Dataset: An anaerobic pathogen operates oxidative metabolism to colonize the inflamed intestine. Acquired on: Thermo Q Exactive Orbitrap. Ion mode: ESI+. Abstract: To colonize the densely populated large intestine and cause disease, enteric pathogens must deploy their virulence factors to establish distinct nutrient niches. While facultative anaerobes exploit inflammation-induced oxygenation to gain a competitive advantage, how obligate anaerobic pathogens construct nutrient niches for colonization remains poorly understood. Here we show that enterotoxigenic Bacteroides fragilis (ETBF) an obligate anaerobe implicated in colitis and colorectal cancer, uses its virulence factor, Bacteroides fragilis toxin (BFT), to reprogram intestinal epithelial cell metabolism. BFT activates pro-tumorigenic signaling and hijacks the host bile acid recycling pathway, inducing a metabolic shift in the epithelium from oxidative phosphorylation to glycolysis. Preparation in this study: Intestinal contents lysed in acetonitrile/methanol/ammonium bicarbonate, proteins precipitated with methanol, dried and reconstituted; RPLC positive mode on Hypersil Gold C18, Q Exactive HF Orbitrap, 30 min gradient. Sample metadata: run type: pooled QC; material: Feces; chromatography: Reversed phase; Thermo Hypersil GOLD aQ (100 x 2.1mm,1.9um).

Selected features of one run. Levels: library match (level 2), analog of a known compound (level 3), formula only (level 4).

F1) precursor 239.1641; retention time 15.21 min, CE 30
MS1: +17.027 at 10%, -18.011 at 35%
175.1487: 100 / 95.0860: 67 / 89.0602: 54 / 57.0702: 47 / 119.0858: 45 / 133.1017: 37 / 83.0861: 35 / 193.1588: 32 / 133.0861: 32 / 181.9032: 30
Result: Ion formula C14H23O3+; adduct and structure open. (p = 0.98).
Annotated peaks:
  193.1588 C13H21O+ loss of CH2O2
  175.1487 C13H19+ loss of CH2O2 + H2O
  133.1017 C10H13+
  119.0858 C9H11+
  95.0860 C7H11+
  83.0861 C6H11+
  57.0702 C4H9+

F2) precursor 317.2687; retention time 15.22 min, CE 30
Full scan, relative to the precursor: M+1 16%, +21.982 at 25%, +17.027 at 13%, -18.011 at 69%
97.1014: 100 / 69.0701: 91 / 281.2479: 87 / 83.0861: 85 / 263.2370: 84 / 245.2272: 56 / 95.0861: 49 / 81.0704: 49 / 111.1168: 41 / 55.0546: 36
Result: Likely formula C18H36O4 ([M+H]+, ion C18H37O4+). (p = 0.94).
Annotated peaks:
  281.2479 C18H33O2+ loss of 2 H2O
  263.2370 C18H31O+ loss of 3 H2O
  245.2272 C18H29+ loss of H8O4
  111.1168 C8H15+
  97.1014 C7H13+
  95.0861 C7H11+
  83.0861 C6H11+
  81.0704 C6H9+
  69.0701 C5H9+
  55.0546 C4H7+

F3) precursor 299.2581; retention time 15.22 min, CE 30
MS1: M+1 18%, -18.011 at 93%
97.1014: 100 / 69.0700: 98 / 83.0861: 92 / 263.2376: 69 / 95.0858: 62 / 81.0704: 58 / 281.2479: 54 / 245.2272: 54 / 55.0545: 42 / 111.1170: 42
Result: Ion formula C18H35O3+; adduct and structure open. (p = 1.00).
Annotated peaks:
  281.2479 C18H33O2+ loss of H2O
  263.2376 C18H31O+ loss of 2 H2O
  245.2272 C18H29+ loss of 3 H2O
  111.1170 C8H15+
  97.1014 C7H13+
  95.0858 C7H11+
  83.0861 C6H11+
  81.0704 C6H9+
  69.0700 C5H9+
  55.0545 C4H7+

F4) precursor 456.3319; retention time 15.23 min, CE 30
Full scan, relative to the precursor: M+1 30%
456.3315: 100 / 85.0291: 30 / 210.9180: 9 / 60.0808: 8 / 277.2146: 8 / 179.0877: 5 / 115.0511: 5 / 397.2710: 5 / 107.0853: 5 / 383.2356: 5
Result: CAR 18:2;O2, C25H45NO6, [M+H]+; acylcarnitine by its class-specific fragments. The places of the oxygens and of any double bond are not determined.
Annotated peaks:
  456.3315 precursor
  107.0853 C8H11+
  85.0291 C4H5O2+
  60.0808 C3H10N+

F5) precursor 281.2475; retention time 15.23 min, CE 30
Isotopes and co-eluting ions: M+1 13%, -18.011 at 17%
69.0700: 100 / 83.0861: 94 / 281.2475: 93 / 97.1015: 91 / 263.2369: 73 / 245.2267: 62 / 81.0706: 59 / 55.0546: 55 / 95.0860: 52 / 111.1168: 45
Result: Ion formula C18H33O2+; adduct and structure open. Likely class: Fatty Acyls. (p = 1.00).
Annotated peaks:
  281.2475 precursor
  263.2369 C18H31O+ loss of H2O
  245.2267 C18H29+ loss of 2 H2O
  111.1168 C8H15+
  97.1015 C7H13+
  95.0860 C7H11+
  83.0861 C6H11+
  81.0706 C6H9+
  69.0700 C5H9+
  55.0546 C4H7+

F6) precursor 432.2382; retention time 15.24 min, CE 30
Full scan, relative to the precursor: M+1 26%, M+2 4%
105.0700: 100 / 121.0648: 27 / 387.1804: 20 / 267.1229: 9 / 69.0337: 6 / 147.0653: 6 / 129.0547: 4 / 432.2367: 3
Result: Best ion formula, uncertain: C24H34NO6+. (p = 0.85).
Annotated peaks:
  432.2367 precursor
  387.1804 C22H27O6+ loss of C2H7N
  267.1229 C14H19O5+
  147.0653 C6H11O4+
  121.0648 C8H9O+
  105.0700 C8H9+
  69.0337 C4H5O+

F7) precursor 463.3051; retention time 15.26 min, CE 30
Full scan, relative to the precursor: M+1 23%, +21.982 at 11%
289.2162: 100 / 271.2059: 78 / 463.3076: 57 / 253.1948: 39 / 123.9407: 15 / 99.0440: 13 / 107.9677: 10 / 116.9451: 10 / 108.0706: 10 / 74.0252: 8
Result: Likely formula C27H42O6 ([M+H]+, ion C27H43O6+). (p = 0.95).
Annotated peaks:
  463.3076 precursor
  289.2162 C19H29O2+
  271.2059 C19H27O+
  253.1948 C19H25+
  99.0440 C5H7O2+

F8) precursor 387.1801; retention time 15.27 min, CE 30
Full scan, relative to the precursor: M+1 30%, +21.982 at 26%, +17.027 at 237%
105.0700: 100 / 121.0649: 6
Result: Ion formula C22H27O6+; adduct and structure open. (p = 0.99).
Annotated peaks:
  121.0649 C8H9O+
  105.0700 C8H9+

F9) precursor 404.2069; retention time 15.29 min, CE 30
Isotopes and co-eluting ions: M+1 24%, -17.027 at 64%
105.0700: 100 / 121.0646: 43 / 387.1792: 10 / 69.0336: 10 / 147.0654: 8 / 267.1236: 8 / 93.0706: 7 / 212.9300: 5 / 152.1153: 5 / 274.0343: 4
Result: Likely formula C22H26O6 ([M+NH4]+, ion C22H30NO6+). (p = 0.94).
Annotated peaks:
  267.1236 C14H19O5+
  147.0654 C6H11O4+
  121.0646 C8H9O+
  105.0700 C8H9+
  93.0706 C7H9+
  69.0336 C4H5O+
Ranked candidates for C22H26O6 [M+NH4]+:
  Cc1ccc(C2OC3COC(c4ccc(C)cc4)OC3C(C(O)CO)O2)cc1, p=0.47
  Cc1ccc(C2OCC(C(O)C(O)C3COC(c4ccc(C)cc4)O3)O2)cc1, p=0.09
  Cc1ccccc1C1OC2COC(c3ccccc3C)OC2C(C(O)CO)O1, p=0.04
  Cc1ccc(C2OCC(C3OC(c4ccc(C)cc4)OC3C(O)CO)O2)cc1, p=0.03
  none of these, p=0.37

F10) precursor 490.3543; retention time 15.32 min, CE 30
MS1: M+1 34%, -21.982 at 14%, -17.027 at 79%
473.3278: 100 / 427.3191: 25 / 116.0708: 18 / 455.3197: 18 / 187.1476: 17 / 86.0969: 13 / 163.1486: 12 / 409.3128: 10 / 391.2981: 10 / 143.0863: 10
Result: Likely formula C29H44O5 ([M+NH4]+, ion C29H48NO5+). (p = 0.94).
Annotated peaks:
  473.3278 C29H45O5+ loss of NH3
  187.1476 C14H19+
  163.1486 C12H19+
  143.0863 C11H11+

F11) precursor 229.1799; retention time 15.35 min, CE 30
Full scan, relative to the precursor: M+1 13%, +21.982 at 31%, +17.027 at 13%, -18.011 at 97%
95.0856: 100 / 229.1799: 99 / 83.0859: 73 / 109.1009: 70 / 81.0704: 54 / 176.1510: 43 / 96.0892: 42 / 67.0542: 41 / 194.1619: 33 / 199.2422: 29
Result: Ion formula C13H25O3+; adduct and structure open. (p = 0.97).
Annotated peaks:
  229.1799 precursor
  109.1009 C8H13+
  95.0856 C7H11+
  83.0859 C6H11+
  81.0704 C6H9+
  67.0542 C5H7+

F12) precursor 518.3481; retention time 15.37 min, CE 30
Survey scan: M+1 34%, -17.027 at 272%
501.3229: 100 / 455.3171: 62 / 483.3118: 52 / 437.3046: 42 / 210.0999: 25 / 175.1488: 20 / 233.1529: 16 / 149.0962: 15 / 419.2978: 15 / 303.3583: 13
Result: Likely formula C30H44O6 ([M+NH4]+, ion C30H48NO6+). (p = 0.98).
Annotated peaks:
  501.3229 C30H45O6+ loss of NH3
  483.3118 C30H43O5+ loss of H2O + NH3
  455.3171 C29H43O4+ loss of CH5NO2
  437.3046 C29H41O3+ loss of CH7NO3
  233.1529 C15H21O2+
  175.1488 C13H19+
  149.0962 C10H13O+

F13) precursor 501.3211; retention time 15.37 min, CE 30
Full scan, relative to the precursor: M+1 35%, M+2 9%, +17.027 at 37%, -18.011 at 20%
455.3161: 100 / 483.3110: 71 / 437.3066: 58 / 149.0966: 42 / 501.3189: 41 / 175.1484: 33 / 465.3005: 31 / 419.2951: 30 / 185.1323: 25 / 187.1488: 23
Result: Ion formula C30H45O6+; adduct and structure open. (p = 1.00).
Annotated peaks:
  501.3189 precursor
  483.3110 C30H43O5+ loss of H2O
  465.3005 C30H41O4+ loss of 2 H2O
  455.3161 C29H43O4+ loss of CH2O2
  437.3066 C29H41O3+ loss of CH2O2 + H2O
  419.2951 C29H39O2+ loss of CH6O4
  187.1488 C14H19+
  185.1323 C14H17+
  175.1484 C13H19+
  149.0966 C10H13O+

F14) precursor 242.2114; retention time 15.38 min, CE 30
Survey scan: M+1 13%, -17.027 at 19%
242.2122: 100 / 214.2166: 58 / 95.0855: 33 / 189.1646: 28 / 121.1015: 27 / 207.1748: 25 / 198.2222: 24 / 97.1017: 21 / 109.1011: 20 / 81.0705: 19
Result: Ion formula C14H28NO2+; adduct and structure open. (p = 0.99).
Annotated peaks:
  242.2122 precursor
  214.2166 C13H28NO+ loss of CO
  207.1748 C14H23O+ loss of H2O + NH3
  198.2222 C13H28N+ loss of CO2
  189.1646 C14H21+ loss of 2 H2O + NH3
  121.1015 C9H13+
  109.1011 C8H13+
  97.1017 C7H13+
  95.0855 C7H11+
  81.0705 C6H9+

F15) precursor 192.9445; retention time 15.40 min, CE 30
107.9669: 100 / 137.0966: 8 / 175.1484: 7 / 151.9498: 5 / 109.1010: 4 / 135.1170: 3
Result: Unknown.

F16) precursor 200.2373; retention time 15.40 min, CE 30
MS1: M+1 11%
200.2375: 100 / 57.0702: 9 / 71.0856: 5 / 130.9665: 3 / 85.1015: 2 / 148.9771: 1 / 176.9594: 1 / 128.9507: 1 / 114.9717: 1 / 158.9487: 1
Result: Ion formula C13H30N+; adduct and structure open. (p = 1.00).
Annotated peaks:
  200.2375 precursor
  85.1015 C6H13+
  71.0856 C5H11+
  57.0702 C4H9+

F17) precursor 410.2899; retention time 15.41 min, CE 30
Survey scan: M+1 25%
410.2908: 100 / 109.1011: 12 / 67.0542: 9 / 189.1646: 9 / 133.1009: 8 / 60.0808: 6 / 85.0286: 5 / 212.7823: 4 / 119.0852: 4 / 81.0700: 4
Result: [M+H]+ of CAR 16:3;O, C23H39NO5 (rule-based lipid annotation). The places of the oxygens and of any double bond are not determined.
Annotated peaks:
  410.2908 precursor
  189.1646 C14H21+
  133.1009 C10H13+
  119.0852 C9H11+
  109.1011 C8H13+
  85.0286 C4H5O2+
  81.0700 C6H9+
  67.0542 C5H7+
  60.0808 C3H10N+

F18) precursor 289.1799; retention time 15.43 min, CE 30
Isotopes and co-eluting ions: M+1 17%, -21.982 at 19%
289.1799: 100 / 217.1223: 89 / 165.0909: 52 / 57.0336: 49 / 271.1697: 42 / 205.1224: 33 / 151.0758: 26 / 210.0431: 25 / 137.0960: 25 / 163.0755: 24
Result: Ion formula C18H25O3+; adduct and structure open. (p = 1.00).
Annotated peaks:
  289.1799 precursor
  271.1697 C18H23O2+ loss of H2O
  217.1223 C14H17O2+ loss of C4H8O
  205.1224 C13H17O2+ loss of C5H8O
  165.0909 C10H13O2+
  163.0755 C10H11O2+
  151.0758 C9H11O2+
  137.0960 C9H13O+
  57.0336 C3H5O+

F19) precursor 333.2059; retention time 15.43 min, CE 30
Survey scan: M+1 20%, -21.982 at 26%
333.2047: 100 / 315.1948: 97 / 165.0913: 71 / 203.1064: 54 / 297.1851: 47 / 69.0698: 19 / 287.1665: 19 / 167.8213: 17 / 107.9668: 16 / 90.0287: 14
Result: Ion formula C20H29O4+; adduct and structure open. (p = 1.00).
Annotated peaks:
  333.2047 precursor
  315.1948 C20H27O3+ loss of H2O
  297.1851 C20H25O2+ loss of 2 H2O
  203.1064 C13H15O2+
  165.0913 C10H13O2+
  69.0698 C5H9+

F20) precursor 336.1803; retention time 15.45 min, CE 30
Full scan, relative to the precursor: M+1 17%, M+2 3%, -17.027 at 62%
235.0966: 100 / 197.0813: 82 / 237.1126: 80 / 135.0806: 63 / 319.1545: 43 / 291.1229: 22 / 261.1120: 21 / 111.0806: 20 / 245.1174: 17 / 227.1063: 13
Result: Likely formula C18H22O5 ([M+NH4]+, ion C18H26NO5+). (p = 0.86).
Annotated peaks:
  319.1545 C18H23O5+ loss of NH3
  291.1229 C16H19O5+ loss of C2H7N
  261.1120 C15H17O4+ loss of C3H9NO
  245.1174 C15H17O3+ loss of C3H9NO2
  237.1126 C13H17O4+ loss of C5H9NO
  235.0966 C13H15O4+
  227.1063 C15H15O2+
  197.0813 C10H13O4+
  135.0806 C9H11O+
  111.0806 C7H11O+
Ranked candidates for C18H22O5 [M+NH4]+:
  COc1c(O)c(C)c2c(c1OC)OC(C)(CC=CC(C)=O)C=C2 (in silico), p=0.11
  none of these, p=0.89

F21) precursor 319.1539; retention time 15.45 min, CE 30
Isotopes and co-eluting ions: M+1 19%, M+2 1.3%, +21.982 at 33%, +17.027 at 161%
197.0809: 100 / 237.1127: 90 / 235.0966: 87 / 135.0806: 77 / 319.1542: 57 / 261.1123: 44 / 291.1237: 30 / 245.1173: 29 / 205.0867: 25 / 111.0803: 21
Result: Ion formula C18H23O5+; adduct and structure open. (p = 0.92).
Annotated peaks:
  319.1542 precursor
  291.1237 C16H19O5+ loss of C2H4
  261.1123 C15H17O4+ loss of C3H6O
  245.1173 C15H17O3+ loss of C3H6O2
  237.1127 C13H17O4+ loss of C5H6O
  235.0966 C13H15O4+ loss of C5H8O
  205.0867 C12H13O3+
  197.0809 C10H13O4+
  135.0806 C9H11O+
  111.0803 C7H11O+

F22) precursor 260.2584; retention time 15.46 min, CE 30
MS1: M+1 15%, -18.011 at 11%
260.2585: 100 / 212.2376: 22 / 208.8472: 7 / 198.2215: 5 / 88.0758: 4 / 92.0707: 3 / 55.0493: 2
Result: Ion formula C15H34NO2+; adduct and structure open. (p = 1.00).
Annotated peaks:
  260.2585 precursor
  212.2376 C14H30N+ loss of CH4O2
  198.2215 C13H28N+ loss of C2H6O2
  92.0707 C3H10NO2+
  88.0758 C4H10NO+
Ranked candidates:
  N-(2-hydroxyethyl)-N-methyldodecan-1-amine oxide, CCCCCCCCCCCC[N+](C)([O-])CCO as [M+H]+, p=0.25
  dodecyl-bis(hydroxymethyl)-methylazanium, CCCCCCCCCCCC[N+](C)(CO)CO as [M]+, p=0.17
  none of these, p=0.58

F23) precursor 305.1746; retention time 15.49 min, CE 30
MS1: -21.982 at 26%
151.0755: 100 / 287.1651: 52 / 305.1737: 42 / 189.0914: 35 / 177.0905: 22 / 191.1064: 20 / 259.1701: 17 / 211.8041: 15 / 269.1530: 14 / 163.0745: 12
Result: Ion formula C18H25O4+; adduct and structure open. (p = 1.00).
Annotated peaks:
  305.1737 precursor
  287.1651 C18H23O3+ loss of H2O
  269.1530 C18H21O2+ loss of 2 H2O
  259.1701 C17H23O2+ loss of CH2O2
  191.1064 C12H15O2+
  189.0914 C12H13O2+
  177.0905 C11H13O2+
  151.0755 C9H11O2+

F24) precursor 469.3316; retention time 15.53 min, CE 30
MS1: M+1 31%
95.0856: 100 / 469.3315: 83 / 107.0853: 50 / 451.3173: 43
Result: Ion formula C30H45O4+; adduct and structure open. (p = 0.99).
Annotated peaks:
  469.3315 precursor
  107.0853 C8H11+
  95.0856 C7H11+
Ranked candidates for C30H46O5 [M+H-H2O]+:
  Cimigenol-3-one, CC1CC2OC3(OC2C(C)(C)O)C1C1(C)CCC24CC25CCC(=O)C(C)(C)C5CCC4C1(C)C3O, p=0.25
  Acerinol, CC1CC2OC3(OC2C(C)(C)O)C1C1(C)CCC2=C(CCC4C5(CCC(O5)C4(C)C)C2)C1(C)C3O, p=0.10
  none of these, p=0.65

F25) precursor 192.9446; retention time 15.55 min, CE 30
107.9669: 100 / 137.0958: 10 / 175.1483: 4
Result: Unassigned.

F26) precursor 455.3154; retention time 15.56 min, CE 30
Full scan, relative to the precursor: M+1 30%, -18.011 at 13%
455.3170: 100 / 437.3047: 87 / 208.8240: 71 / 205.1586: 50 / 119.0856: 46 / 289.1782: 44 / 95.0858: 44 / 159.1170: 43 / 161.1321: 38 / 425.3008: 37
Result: Ion formula C29H43O4+; adduct and structure open. (p = 0.97).
Annotated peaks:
  455.3170 precursor
  437.3047 C29H41O3+ loss of H2O
  205.1586 C14H21O+
  161.1321 C12H17+
  159.1170 C12H15+
  119.0856 C9H11+
  95.0858 C7H11+

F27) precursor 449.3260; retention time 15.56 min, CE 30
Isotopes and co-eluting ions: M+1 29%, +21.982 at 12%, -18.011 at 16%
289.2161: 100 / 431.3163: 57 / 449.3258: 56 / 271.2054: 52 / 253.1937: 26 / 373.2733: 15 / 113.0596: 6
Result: Ion formula C27H45O5+; adduct and structure open. (p = 1.00).
Annotated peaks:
  449.3258 precursor
  431.3163 C27H43O4+ loss of H2O
  373.2733 C24H37O3+ loss of C3H8O2
  289.2161 C19H29O2+
  271.2054 C19H27O+
  113.0596 C6H9O2+

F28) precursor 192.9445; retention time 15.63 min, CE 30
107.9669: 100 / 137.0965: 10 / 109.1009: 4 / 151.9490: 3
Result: Not annotated.

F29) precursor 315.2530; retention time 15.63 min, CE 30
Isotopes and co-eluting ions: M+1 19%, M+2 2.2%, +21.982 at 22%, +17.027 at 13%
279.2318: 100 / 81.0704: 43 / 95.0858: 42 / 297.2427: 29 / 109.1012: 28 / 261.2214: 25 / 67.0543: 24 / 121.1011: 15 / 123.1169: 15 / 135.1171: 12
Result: Likely formula C18H34O4 ([M+H]+, ion C18H35O4+). (p = 0.81).
Annotated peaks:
  297.2427 C18H33O3+ loss of H2O
  279.2318 C18H31O2+ loss of 2 H2O
  261.2214 C18H29O+ loss of 3 H2O
  135.1171 C10H15+
  123.1169 C9H15+
  121.1011 C9H13+
  109.1012 C8H13+
  95.0858 C7H11+
  81.0704 C6H9+
  67.0543 C5H7+
Ranked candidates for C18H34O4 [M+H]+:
  18-hydroxy-(9,10)-epoxy-octadecanoate, O=C(O)CCCCCCCC1OC1CCCCCCCCO, p=0.10
  none of these, p=0.90

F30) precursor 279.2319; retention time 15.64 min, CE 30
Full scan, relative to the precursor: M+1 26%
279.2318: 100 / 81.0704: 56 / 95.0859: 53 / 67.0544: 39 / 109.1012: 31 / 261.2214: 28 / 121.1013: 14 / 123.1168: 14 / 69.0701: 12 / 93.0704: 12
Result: Ion formula C18H31O2+; adduct and structure open. (p = 1.00).
Annotated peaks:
  279.2318 precursor
  261.2214 C18H29O+ loss of H2O
  123.1168 C9H15+
  121.1013 C9H13+
  109.1012 C8H13+
  95.0859 C7H11+
  93.0704 C7H9+
  81.0704 C6H9+
  69.0701 C5H9+
  67.0544 C5H7+

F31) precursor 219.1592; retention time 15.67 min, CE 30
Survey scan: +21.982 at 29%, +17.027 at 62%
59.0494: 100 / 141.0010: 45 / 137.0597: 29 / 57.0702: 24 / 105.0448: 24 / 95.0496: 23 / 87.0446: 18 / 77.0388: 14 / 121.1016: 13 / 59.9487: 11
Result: Likely formula C11H22O4 ([M+H]+, ion C11H23O4+). (p = 0.94).
Annotated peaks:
  121.1016 C9H13+ loss of C2H10O4
  95.0496 C6H7O+
  87.0446 C4H7O2+
  77.0388 C6H5+
  59.0494 C3H7O+
  57.0702 C4H9+

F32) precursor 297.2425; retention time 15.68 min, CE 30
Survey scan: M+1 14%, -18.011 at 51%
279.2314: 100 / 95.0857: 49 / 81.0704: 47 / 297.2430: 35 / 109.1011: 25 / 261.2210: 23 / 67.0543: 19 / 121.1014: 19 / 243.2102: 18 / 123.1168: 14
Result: Ion formula C18H33O3+; adduct and structure open. (p = 1.00).
Annotated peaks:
  297.2430 precursor
  279.2314 C18H31O2+ loss of H2O
  261.2210 C18H29O+ loss of 2 H2O
  243.2102 C18H27+ loss of 3 H2O
  123.1168 C9H15+
  121.1014 C9H13+
  109.1011 C8H13+
  95.0857 C7H11+
  81.0704 C6H9+
  67.0543 C5H7+

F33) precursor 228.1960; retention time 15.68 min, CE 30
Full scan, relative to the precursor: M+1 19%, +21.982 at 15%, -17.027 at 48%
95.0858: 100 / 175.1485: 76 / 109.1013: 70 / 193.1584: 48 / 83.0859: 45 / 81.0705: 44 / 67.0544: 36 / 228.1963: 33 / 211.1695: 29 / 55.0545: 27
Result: Ion formula C13H26NO2+; adduct and structure open. (p = 1.00).
Annotated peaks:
  228.1963 precursor
  211.1695 C13H23O2+ loss of NH3
  193.1584 C13H21O+ loss of H2O + NH3
  175.1485 C13H19+ loss of 2 H2O + NH3
  109.1013 C8H13+
  95.0858 C7H11+
  83.0859 C6H11+
  81.0705 C6H9+
  67.0544 C5H7+
  55.0545 C4H7+

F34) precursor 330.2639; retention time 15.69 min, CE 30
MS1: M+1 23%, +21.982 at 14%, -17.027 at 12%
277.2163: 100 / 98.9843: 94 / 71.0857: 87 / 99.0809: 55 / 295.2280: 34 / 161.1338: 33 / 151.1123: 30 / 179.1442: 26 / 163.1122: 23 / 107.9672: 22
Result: Likely formula C18H32O4 ([M+NH4]+, ion C18H36NO4+). (p = 0.92).
Annotated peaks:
  295.2280 C18H31O3+ loss of H2O + NH3
  277.2163 C18H29O2+ loss of 2 H2O + NH3
  179.1442 C12H19O+
  163.1122 C11H15O+
  151.1123 C10H15O+
  99.0809 C6H11O+
  71.0857 C5H11+

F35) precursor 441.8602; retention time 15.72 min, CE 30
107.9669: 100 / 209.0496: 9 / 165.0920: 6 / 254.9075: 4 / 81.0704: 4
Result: Unassigned.

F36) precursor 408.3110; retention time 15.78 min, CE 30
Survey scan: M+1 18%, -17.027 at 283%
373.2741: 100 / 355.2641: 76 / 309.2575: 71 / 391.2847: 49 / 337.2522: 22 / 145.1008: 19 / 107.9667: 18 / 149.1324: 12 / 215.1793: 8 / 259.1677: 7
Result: [M+NH4]+ of C24H38O4. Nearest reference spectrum 12-Ketolithocholic acid, CC(CCC(=O)O)C1CCC2C3CCC4CC(O)CCC4(C)C3CC(=O)C12C; the fit is partial, so an isomer is as likely.
Annotated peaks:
  391.2847 C24H39O4+ loss of NH3
  373.2741 C24H37O3+ loss of H2O + NH3
  355.2641 C24H35O2+ loss of 2 H2O + NH3
  337.2522 C24H33O+ loss of H9NO3
  309.2575 C23H33+ loss of CH9NO4

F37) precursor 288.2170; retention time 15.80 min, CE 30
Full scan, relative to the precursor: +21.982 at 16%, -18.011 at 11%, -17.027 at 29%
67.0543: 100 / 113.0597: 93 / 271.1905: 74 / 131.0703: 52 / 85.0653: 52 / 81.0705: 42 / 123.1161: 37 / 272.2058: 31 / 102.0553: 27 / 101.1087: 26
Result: Ion formula C15H30NO4+; adduct and structure open. (p = 1.00).
Annotated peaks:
  271.1905 C15H27O4+ loss of NH3
  131.0703 C6H11O3+
  123.1161 C9H15+
  113.0597 C6H9O2+
  85.0653 C5H9O+
  81.0705 C6H9+
  67.0543 C5H7+

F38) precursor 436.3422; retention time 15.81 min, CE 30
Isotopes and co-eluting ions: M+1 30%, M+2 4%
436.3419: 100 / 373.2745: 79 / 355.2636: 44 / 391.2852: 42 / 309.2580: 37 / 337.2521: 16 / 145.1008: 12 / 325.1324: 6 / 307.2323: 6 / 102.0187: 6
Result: Ion formula C26H46NO4+; adduct and structure open. Likely class: Steroids and steroid derivatives. (p = 0.91).
Annotated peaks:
  436.3419 precursor
  391.2852 C24H39O4+ loss of C2H7N
  373.2745 C24H37O3+ loss of C2H9NO
  355.2636 C24H35O2+ loss of C2H11NO2
  337.2521 C24H33O+ loss of C2H13NO3
  309.2580 C23H33+
  145.1008 C11H13+
